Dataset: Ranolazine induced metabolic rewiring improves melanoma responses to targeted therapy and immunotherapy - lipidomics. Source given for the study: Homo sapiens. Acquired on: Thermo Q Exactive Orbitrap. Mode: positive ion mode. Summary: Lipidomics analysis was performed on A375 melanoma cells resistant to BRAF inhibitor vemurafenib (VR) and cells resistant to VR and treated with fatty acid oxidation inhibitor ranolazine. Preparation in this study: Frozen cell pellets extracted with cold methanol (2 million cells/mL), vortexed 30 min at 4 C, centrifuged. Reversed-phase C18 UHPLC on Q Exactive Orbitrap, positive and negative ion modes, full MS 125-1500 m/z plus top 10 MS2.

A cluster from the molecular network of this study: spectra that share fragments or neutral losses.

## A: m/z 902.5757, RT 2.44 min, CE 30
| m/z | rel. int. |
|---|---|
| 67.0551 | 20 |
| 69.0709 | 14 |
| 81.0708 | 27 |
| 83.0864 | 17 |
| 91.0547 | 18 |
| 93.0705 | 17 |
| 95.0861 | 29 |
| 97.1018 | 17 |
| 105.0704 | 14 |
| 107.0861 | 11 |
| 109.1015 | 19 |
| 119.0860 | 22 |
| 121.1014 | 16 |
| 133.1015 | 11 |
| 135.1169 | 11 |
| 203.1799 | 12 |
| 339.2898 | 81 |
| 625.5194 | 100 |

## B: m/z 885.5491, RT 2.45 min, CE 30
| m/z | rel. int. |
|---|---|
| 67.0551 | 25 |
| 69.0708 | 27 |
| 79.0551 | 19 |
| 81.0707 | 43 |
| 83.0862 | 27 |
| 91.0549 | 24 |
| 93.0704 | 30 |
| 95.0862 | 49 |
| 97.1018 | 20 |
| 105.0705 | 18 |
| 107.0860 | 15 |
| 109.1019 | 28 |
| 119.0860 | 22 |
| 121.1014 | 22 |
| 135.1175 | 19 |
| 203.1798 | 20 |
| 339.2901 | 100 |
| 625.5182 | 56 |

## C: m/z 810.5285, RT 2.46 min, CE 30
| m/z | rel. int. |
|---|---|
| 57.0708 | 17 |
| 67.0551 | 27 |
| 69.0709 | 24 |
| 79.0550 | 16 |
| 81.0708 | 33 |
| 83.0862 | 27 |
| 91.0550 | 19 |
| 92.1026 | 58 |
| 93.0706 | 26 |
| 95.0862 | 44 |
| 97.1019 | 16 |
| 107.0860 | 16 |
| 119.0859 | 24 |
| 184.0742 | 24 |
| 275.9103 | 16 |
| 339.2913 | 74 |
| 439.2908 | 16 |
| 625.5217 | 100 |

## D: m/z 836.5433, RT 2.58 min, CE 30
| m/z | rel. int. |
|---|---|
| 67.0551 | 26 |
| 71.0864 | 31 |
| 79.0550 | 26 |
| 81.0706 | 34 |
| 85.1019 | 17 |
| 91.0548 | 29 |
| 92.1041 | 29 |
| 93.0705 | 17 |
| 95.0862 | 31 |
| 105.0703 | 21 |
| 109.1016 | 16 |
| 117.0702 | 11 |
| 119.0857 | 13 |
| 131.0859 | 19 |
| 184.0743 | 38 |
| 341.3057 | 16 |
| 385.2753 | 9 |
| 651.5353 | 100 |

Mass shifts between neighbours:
A - B: 17.0266 (+H3N)
A - C: 92.0471 (+C3H8O3)
D - C: 26.0148 (+C2H2)

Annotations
B: Ion C47H82O13P+, likely [M+H]+ of C47H81O13P; structure open. Class: Glycerophospholipids.
A: Fragments are those of a phosphatidylinositol. Mass fits PI 38:5, C47H81O13P, as [M+NH4]+.
C: [M+H]+ of PS 38:5, C44H76NO10P (rule-based lipid annotation). Only the total of carbons and double bonds is known.
D: Level 3: PS 40:6 | C46H78NO10P | [M+H]+.
